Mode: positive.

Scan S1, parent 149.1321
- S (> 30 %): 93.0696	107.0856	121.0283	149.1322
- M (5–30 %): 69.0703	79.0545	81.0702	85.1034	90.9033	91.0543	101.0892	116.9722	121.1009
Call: Composition C11H17+; not identified further. Estimated probability 1.00. Retention time: 5.5 min.
Peak assignments: 69.0703 = C5H9+; 79.0545 = C6H7+; 81.0702 = C6H9+; 91.0543 = C7H7+; 93.0696 = C7H9+; 107.0856 = C8H11+; 121.1009 = C9H13+; 149.1322 = C11H17+ (precursor)

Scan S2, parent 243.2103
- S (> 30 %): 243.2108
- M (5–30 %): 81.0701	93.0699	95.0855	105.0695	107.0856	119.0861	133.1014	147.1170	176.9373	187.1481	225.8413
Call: Composition C18H27+; not identified further. Estimated probability 0.98. Retention time: 5.4 min.
Peak assignments: 81.0701 = C6H9+; 93.0699 = C7H9+; 95.0855 = C7H11+; 105.0695 = C8H9+; 107.0856 = C8H11+; 119.0861 = C9H11+; 133.1014 = C10H13+; 147.1170 = C11H15+; 187.1481 = C14H19+; 243.2108 = C18H27+ (precursor)

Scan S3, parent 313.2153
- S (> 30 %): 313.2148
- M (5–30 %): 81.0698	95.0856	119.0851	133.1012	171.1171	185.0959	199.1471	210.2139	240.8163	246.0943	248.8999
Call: Composition C21H29O2+; not identified further. Estimated probability 0.93. Retention time: 5.8 min.
Candidates for C21H28O2 [M+H]+, with the chance of each: C#CC1(O)CCC2C3CC=C4CC(O)C=CC4(C)C3CCC21C, p=0.16; COC1=CC2=CCC3C(=CCC4(C)C(=O)C(C)CC34)C2(C)CC1, p=0.09; CCC#CC12CCC(=O)C=C1C1(C)CCC(=O)C(C)(C)C1CC2, p=0.07; CC(=O)OC1C=CC2(C)C(=C1)CCC1C2=CCC2(C)CCCC12, p=0.05; CC12CCCC1C1C=CC3=C(CC(=O)O)CC=CC3(C)C1CC2, p=0.05; other, p=0.58
Peak assignments: 81.0698 = C6H9+; 95.0856 = C7H11+; 119.0851 = C9H11+; 133.1012 = C10H13+; 171.1171 = C13H15+; 185.0959 = C13H13O+; 199.1471 = C15H19+; 313.2148 = C21H29O2+ (precursor)

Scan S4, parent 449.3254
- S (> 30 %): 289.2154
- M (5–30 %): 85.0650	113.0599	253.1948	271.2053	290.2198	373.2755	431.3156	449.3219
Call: Composition C27H45O5+; not identified further. Estimated probability 1.00. Retention time: 5.7 min.
Peak assignments: 85.0650 = C5H9O+; 113.0599 = C6H9O2+; 271.2053 = C19H27O+; 289.2154 = C19H29O2+; 431.3156 = C27H43O4+; 449.3219 = C27H45O5+ (precursor)

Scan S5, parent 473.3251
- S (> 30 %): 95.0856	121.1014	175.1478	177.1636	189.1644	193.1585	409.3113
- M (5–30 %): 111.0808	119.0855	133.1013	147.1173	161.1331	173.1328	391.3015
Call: C29H45O5+; most likely C29H44O5 as [M+H]+. No structure assigned. Estimated probability 0.95. Retention time: 6.2 min.
Peak assignments: 95.0856 = C7H11+; 111.0808 = C7H11O+; 119.0855 = C9H11+; 121.1014 = C9H13+; 133.1013 = C10H13+; 147.1173 = C11H15+; 161.1331 = C12H17+; 173.1328 = C13H17+; 175.1478 = C13H19+; 177.1636 = C13H21+; 189.1644 = C14H21+; 193.1585 = C13H21O+; 409.3113 = C28H41O2+

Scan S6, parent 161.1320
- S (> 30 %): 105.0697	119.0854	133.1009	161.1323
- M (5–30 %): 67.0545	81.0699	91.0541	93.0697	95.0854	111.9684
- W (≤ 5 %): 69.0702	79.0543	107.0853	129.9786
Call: Composition C12H17+; not identified further. Estimated probability 0.99. Retention time: 5.8 min.
Peak assignments: 67.0545 = C5H7+; 69.0702 = C5H9+; 79.0543 = C6H7+; 81.0699 = C6H9+; 91.0541 = C7H7+; 93.0697 = C7H9+; 95.0854 = C7H11+; 105.0697 = C8H9+; 107.0853 = C8H11+; 119.0854 = C9H11+; 133.1009 = C10H13+; 161.1323 = C12H17+ (precursor)

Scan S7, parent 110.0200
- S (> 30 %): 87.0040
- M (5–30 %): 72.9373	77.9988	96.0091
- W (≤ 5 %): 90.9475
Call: No annotation. Retention time: 5.9 min.

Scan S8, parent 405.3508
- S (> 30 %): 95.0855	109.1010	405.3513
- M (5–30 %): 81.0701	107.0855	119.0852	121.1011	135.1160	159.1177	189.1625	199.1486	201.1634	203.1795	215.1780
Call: Composition C30H45+; not identified further. Estimated probability 0.98. Retention time: 5.0 min.
Peak assignments: 81.0701 = C6H9+; 95.0855 = C7H11+; 107.0855 = C8H11+; 109.1010 = C8H13+; 119.0852 = C9H11+; 121.1011 = C9H13+; 135.1160 = C10H15+; 199.1486 = C15H19+; 201.1634 = C15H21+; 203.1795 = C15H23+; 405.3513 = C30H45+ (precursor)

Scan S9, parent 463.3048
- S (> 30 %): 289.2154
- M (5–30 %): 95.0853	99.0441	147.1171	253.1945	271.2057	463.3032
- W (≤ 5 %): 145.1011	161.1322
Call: C27H43O6+; most likely C27H42O6 as [M+H]+. No structure assigned. Estimated probability 0.91. Retention time: 5.7 min.
Peak assignments: 95.0853 = C7H11+; 99.0441 = C5H7O2+; 145.1011 = C11H13+; 147.1171 = C11H15+; 161.1322 = C12H17+; 253.1945 = C19H25+; 271.2057 = C19H27O+; 289.2154 = C19H29O2+; 463.3032 = C27H43O6+ (precursor)

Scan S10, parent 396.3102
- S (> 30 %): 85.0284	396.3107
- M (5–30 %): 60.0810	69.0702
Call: Composition C23H42NO4+; not identified further. Estimated probability 1.00. Retention time: 5.9 min.
Peak assignments: 60.0810 = C3H10N+; 69.0702 = C5H9+; 85.0284 = C4H5O2+; 396.3107 = C23H42NO4+ (precursor)

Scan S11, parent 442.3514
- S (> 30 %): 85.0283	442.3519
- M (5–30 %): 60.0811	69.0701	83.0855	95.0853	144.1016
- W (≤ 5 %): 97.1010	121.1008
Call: CAR 18:1;O, C25H47NO5, [M+H]+; acylcarnitine by its class-specific fragments. Retention time: 5.3 min.
Peak assignments: 60.0811 = C3H10N+; 69.0701 = C5H9+; 83.0855 = C6H11+; 85.0283 = C4H5O2+; 95.0853 = C7H11+; 97.1010 = C7H13+; 121.1008 = C9H13+; 144.1016 = C7H14NO2+; 442.3519 = C25H48NO5+ (precursor)

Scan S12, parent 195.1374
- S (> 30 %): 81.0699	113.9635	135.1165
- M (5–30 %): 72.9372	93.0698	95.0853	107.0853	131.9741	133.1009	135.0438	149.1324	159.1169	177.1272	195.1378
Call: C12H19O2+; most likely C12H18O2 as [M+H]+. No structure assigned. Likely class: Lactones. Estimated probability 0.96. Retention time: 5.8 min.
Peak assignments: 81.0699 = C6H9+; 93.0698 = C7H9+; 95.0853 = C7H11+; 107.0853 = C8H11+; 133.1009 = C10H13+; 135.1165 = C10H15+; 149.1324 = C11H17+; 159.1169 = C12H15+; 177.1272 = C12H17O+; 195.1378 = C12H19O2+ (precursor)

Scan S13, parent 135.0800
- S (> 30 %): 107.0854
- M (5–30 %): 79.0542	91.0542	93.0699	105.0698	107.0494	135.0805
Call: Composition C9H11O+; not identified further. Likely class: Benzene and substituted derivatives. Estimated probability 1.00. Retention time: 5.6 min.
Peak assignments: 79.0542 = C6H7+; 91.0542 = C7H7+; 93.0699 = C7H9+; 105.0698 = C8H9+; 107.0494 = C7H7O+; 107.0854 = C8H11+; 135.0805 = C9H11O+ (precursor)

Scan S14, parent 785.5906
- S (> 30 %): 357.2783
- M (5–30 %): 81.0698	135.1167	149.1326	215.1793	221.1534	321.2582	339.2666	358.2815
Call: Composition C48H81O8+; not identified further. Estimated probability 1.00. Retention time: 5.8 min.
Candidates for C24H40O4 [2M+H]+, with the chance of each: Deoxycholic acid, CC(CCC(=O)O)C1CCC2C3CCC4CC(O)CCC4(C)C3CC(O)C12C, p=0.30; ChenoDeoxyCholic acid, CC(CCC(=O)O)C1CCC2C3C(O)CC4CC(O)CCC4(C)C3CCC12C, p=0.13; Hyodeoxycholic acid, CC(CCC(=O)O)C1CCC2C3CC(O)C4CC(O)CCC4(C)C3CCC12C, p=0.05; CC(CCC(=O)O)C1CCC2C3CCC4CC(O)CCC4(C)C3C(O)CC12C, p=0.04; 1beta,3alpha-Dihydroxy-5beta-cholan-24-oic Acid, CC(CCC(=O)O)C1CCC2C3CCC4CC(O)CC(O)C4(C)C3CCC12C, p=0.03; other, p=0.45
Peak assignments: 81.0698 = C6H9+; 135.1167 = C10H15+; 149.1326 = C11H17+; 215.1793 = C16H23+; 221.1534 = C14H21O2+; 321.2582 = C24H33+; 339.2666 = C24H35O+; 357.2783 = C24H37O2+

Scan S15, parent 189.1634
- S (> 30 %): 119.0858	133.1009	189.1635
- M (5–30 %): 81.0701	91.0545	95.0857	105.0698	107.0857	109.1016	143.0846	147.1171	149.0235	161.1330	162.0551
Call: Composition C14H21+; not identified further. Estimated probability 1.00. Retention time: 5.3 min.
Peak assignments: 81.0701 = C6H9+; 91.0545 = C7H7+; 95.0857 = C7H11+; 105.0698 = C8H9+; 107.0857 = C8H11+; 109.1016 = C8H13+; 119.0858 = C9H11+; 133.1009 = C10H13+; 147.1171 = C11H15+; 161.1330 = C12H17+; 189.1635 = C14H21+ (precursor)

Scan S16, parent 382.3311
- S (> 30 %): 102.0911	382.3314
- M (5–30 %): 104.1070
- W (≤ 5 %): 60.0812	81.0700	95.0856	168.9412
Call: Composition C23H44NO3+; not identified further. Likely class: Fatty Acyls. Estimated probability 1.00. Retention time: 5.5 min.
Peak assignments: 60.0812 = C3H10N+; 81.0700 = C6H9+; 95.0856 = C7H11+; 102.0911 = C5H12NO+; 104.1070 = C5H14NO+; 382.3314 = C23H44NO3+ (precursor)

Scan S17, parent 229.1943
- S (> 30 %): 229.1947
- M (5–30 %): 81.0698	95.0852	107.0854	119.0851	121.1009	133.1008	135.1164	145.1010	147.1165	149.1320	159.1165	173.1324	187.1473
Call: Composition C17H25+; not identified further. Estimated probability 0.99. Retention time: 5.7 min.
Peak assignments: 81.0698 = C6H9+; 95.0852 = C7H11+; 107.0854 = C8H11+; 119.0851 = C9H11+; 121.1009 = C9H13+; 133.1008 = C10H13+; 135.1164 = C10H15+; 145.1010 = C11H13+; 147.1165 = C11H15+; 149.1320 = C11H17+; 159.1165 = C12H15+; 173.1324 = C13H17+; 187.1473 = C14H19+; 229.1947 = C17H25+ (precursor)

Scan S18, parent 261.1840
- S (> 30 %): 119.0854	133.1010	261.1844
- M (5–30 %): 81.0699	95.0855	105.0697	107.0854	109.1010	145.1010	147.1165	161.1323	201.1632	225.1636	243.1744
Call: Composition C17H25O2+; not identified further. May be an in-source fragment. Estimated probability 1.00. Retention time: 5.8 min.
Peak assignments: 81.0699 = C6H9+; 95.0855 = C7H11+; 105.0697 = C8H9+; 107.0854 = C8H11+; 109.1010 = C8H13+; 119.0854 = C9H11+; 133.1010 = C10H13+; 145.1010 = C11H13+; 147.1165 = C11H15+; 161.1323 = C12H17+; 201.1632 = C15H21+; 225.1636 = C17H21+; 243.1744 = C17H23O+; 261.1844 = C17H25O2+ (precursor)

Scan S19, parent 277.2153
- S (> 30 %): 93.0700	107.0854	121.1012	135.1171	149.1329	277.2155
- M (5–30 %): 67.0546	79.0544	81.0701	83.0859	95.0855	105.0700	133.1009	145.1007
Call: Composition C18H29O2+; not identified further. Estimated probability 1.00. Retention time: 5.3 min.
Peak assignments: 67.0546 = C5H7+; 79.0544 = C6H7+; 81.0701 = C6H9+; 83.0859 = C6H11+; 93.0700 = C7H9+; 95.0855 = C7H11+; 105.0700 = C8H9+; 107.0854 = C8H11+; 121.1012 = C9H13+; 133.1009 = C10H13+; 135.1171 = C10H15+; 145.1007 = C11H13+; 149.1329 = C11H17+; 277.2155 = C18H29O2+ (precursor)

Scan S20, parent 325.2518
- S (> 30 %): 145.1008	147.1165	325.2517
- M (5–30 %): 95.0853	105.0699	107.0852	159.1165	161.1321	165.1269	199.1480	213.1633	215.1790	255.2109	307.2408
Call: Composition C23H33O+; not identified further. Estimated probability 0.99. Retention time: 5.5 min.
Peak assignments: 95.0853 = C7H11+; 105.0699 = C8H9+; 107.0852 = C8H11+; 145.1008 = C11H13+; 147.1165 = C11H15+; 159.1165 = C12H15+; 161.1321 = C12H17+; 165.1269 = C11H17O+; 199.1480 = C15H19+; 213.1633 = C16H21+; 215.1790 = C16H23+; 255.2109 = C19H27+; 307.2408 = C23H31+; 325.2517 = C23H33O+ (precursor)

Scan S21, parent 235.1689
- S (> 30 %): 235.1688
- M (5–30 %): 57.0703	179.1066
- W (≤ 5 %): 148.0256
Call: C15H23O2+; most likely C15H22O2 as [M+H]+. No structure assigned. Estimated probability 0.92. Retention time: 6.3 min.
Candidates for C15H22O2 [M+H]+, with the chance of each: 3,5-Ditert-butyl-4-hydroxybenzaldehyde, CC(C)(C)c1cc(C=O)cc(C(C)(C)C)c1O, p=0.44; 3,5-Di-tert-butylsalicylaldehyde, CC(C)(C)c1cc(C=O)c(O)c(C(C)(C)C)c1, p=0.13; other, p=0.43
Peak assignments: 57.0703 = C4H9+; 179.1066 = C11H15O2+; 235.1688 = C15H23O2+ (precursor)

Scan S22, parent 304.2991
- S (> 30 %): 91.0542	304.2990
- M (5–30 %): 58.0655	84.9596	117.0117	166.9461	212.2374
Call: Benzododecinium, CCCCCCCCCCCC[N+](C)(C)Cc1ccccc1 or a close isomer (C21H38N, [M]+). Likely class: Benzene and substituted derivatives. Estimated probability 0.95. Retention time: 6.3 min.
Candidates for C21H38N [M]+, with the chance of each: Benzododecinium, CCCCCCCCCCCC[N+](C)(C)Cc1ccccc1, p=0.95; other, p=0.05
Peak assignments: 58.0655 = C3H8N+; 91.0542 = C7H7+; 212.2374 = C14H30N+; 304.2990 = C21H38N+ (precursor)

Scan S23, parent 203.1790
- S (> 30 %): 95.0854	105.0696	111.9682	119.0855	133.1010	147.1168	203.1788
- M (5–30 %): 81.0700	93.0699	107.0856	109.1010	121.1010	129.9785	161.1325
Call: Composition C15H23+; not identified further. Estimated probability 1.00. Retention time: 5.6 min.
Peak assignments: 81.0700 = C6H9+; 93.0699 = C7H9+; 95.0854 = C7H11+; 105.0696 = C8H9+; 107.0856 = C8H11+; 109.1010 = C8H13+; 119.0855 = C9H11+; 121.1010 = C9H13+; 133.1010 = C10H13+; 147.1168 = C11H15+; 161.1325 = C12H17+; 203.1788 = C15H23+ (precursor)

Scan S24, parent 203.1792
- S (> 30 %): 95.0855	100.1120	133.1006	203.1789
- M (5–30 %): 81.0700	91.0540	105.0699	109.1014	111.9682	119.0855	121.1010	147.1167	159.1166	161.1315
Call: Composition C15H23+; not identified further. Estimated probability 1.00. Retention time: 5.0 min.
Peak assignments: 81.0700 = C6H9+; 91.0540 = C7H7+; 95.0855 = C7H11+; 105.0699 = C8H9+; 109.1014 = C8H13+; 119.0855 = C9H11+; 121.1010 = C9H13+; 133.1006 = C10H13+; 147.1167 = C11H15+; 159.1166 = C12H15+; 161.1315 = C12H17+; 203.1789 = C15H23+ (precursor)

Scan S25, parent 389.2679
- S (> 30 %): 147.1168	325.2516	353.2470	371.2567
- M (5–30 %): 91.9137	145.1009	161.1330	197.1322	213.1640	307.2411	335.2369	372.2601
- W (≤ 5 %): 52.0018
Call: Composition C24H37O4+; not identified further. Estimated probability 1.00. Retention time: 5.5 min.
Peak assignments: 145.1009 = C11H13+; 147.1168 = C11H15+; 161.1330 = C12H17+; 197.1322 = C15H17+; 213.1640 = C16H21+; 307.2411 = C23H31+; 325.2516 = C23H33O+; 335.2369 = C24H31O+; 353.2470 = C24H33O2+; 371.2567 = C24H35O3+

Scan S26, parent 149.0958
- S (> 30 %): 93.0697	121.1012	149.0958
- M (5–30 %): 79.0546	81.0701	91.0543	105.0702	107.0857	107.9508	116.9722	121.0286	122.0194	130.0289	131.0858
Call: Composition C10H13O+; not identified further. Estimated probability 1.00. Retention time: 5.3 min.
Peak assignments: 79.0546 = C6H7+; 81.0701 = C6H9+; 91.0543 = C7H7+; 93.0697 = C7H9+; 105.0702 = C8H9+; 107.0857 = C8H11+; 121.1012 = C9H13+; 131.0858 = C10H11+; 149.0958 = C10H13O+ (precursor)

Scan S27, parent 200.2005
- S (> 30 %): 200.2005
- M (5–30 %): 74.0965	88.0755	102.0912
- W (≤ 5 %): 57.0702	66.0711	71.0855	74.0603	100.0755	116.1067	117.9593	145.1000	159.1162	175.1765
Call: C12H26NO+; most likely C12H25NO as [M+H]+. No structure assigned. Estimated probability 0.97. Retention time: 6.0 min.
Candidates for C12H25NO [M+H]+, with the chance of each: N,N-diethyloctanamide, CCCCCCCC(=O)N(CC)CC, p=0.09; Dodecanamide, CCCCCCCCCCCC(N)=O, p=0.07; other, p=0.84
Peak assignments: 57.0702 = C4H9+; 71.0855 = C5H11+; 74.0603 = C3H8NO+; 74.0965 = C4H12N+; 88.0755 = C4H10NO+; 100.0755 = C5H10NO+; 102.0912 = C5H12NO+; 116.1067 = C6H14NO+; 200.2005 = C12H26NO+ (precursor)

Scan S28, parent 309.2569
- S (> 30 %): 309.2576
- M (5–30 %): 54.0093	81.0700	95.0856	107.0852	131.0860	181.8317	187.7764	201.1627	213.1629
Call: Ion formula probably C23H33+. Estimated probability 0.71. Retention time: 5.1 min.
Peak assignments: 81.0700 = C6H9+; 95.0856 = C7H11+; 107.0852 = C8H11+; 131.0860 = C10H11+; 201.1627 = C15H21+; 213.1629 = C16H21+; 309.2576 = C23H33+ (precursor)

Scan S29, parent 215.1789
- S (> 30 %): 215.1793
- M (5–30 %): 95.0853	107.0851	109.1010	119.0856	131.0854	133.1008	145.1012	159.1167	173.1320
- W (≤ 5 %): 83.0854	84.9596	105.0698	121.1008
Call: Composition C16H23+; not identified further. Estimated probability 1.00. Retention time: 5.4 min.
Peak assignments: 83.0854 = C6H11+; 95.0853 = C7H11+; 105.0698 = C8H9+; 107.0851 = C8H11+; 109.1010 = C8H13+; 119.0856 = C9H11+; 121.1008 = C9H13+; 131.0854 = C10H11+; 133.1008 = C10H13+; 145.1012 = C11H13+; 159.1167 = C12H15+; 173.1320 = C13H17+; 215.1793 = C16H23+ (precursor)

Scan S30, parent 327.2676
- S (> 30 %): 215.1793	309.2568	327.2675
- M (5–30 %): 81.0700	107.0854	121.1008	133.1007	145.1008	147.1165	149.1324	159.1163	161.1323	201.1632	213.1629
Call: Composition C23H35O+; not identified further. Estimated probability 1.00. Retention time: 5.1 min.
Candidates for C23H34O [M+H]+, with the chance of each: C=C1C=CCC23CCC4C(CCC5CC(O)CCC54C)C2CCC13, p=0.07; C#CC(C)C1CCC2C3CC=C4CC(O)CCC4(C)C3CCC12C, p=0.06; CC1CC(O)CC2CCC3=C4CCC5CCCCC5C4=CCC3C12, p=0.03; other, p=0.84
Peak assignments: 81.0700 = C6H9+; 107.0854 = C8H11+; 121.1008 = C9H13+; 133.1007 = C10H13+; 145.1008 = C11H13+; 147.1165 = C11H15+; 149.1324 = C11H17+; 159.1163 = C12H15+; 161.1323 = C12H17+; 201.1632 = C15H21+; 213.1629 = C16H21+; 215.1793 = C16H23+; 309.2568 = C23H33+; 327.2675 = C23H35O+ (precursor)

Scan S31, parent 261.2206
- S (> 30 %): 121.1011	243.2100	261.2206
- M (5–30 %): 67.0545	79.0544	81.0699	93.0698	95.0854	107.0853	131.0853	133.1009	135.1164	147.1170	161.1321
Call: Composition C18H29O+; not identified further. Estimated probability 1.00. Retention time: 5.3 min.
Peak assignments: 67.0545 = C5H7+; 79.0544 = C6H7+; 81.0699 = C6H9+; 93.0698 = C7H9+; 95.0854 = C7H11+; 107.0853 = C8H11+; 121.1011 = C9H13+; 131.0853 = C10H11+; 133.1009 = C10H13+; 135.1164 = C10H15+; 147.1170 = C11H15+; 161.1321 = C12H17+; 243.2100 = C18H27+; 261.2206 = C18H29O+ (precursor)

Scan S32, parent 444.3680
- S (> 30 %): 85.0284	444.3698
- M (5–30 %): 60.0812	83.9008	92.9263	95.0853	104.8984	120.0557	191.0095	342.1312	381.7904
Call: Lipid: CAR 18:0;O (C25H49NO5, [M+H]+). The places of the oxygens and of any double bond are not determined. Retention time: 5.7 min.
Peak assignments: 60.0812 = C3H10N+; 85.0284 = C4H5O2+; 95.0853 = C7H11+; 444.3698 = C25H50NO5+ (precursor)

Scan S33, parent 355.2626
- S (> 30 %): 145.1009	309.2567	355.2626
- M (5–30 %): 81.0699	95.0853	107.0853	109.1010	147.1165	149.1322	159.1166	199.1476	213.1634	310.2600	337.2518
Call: Composition C24H35O2+; not identified further. Estimated probability 1.00. Retention time: 5.4 min.
Peak assignments: 81.0699 = C6H9+; 95.0853 = C7H11+; 107.0853 = C8H11+; 109.1010 = C8H13+; 145.1009 = C11H13+; 147.1165 = C11H15+; 149.1322 = C11H17+; 159.1166 = C12H15+; 199.1476 = C15H19+; 213.1634 = C16H21+; 309.2567 = C23H33+; 337.2518 = C24H33O+; 355.2626 = C24H35O2+ (precursor)

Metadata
Source: Mus musculus
MS platform: Q Exactive
Sleep: sleep deprivation
Strain: C57BL/6N
Treatment: BBS (control)
Material: stool
Method: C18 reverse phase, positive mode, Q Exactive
Time: surgery
Extract: methanol-water (1:1)
Latitude and longitude as deposited: 42.06 N, 87.67 W
Title: ONR Primary - Stool
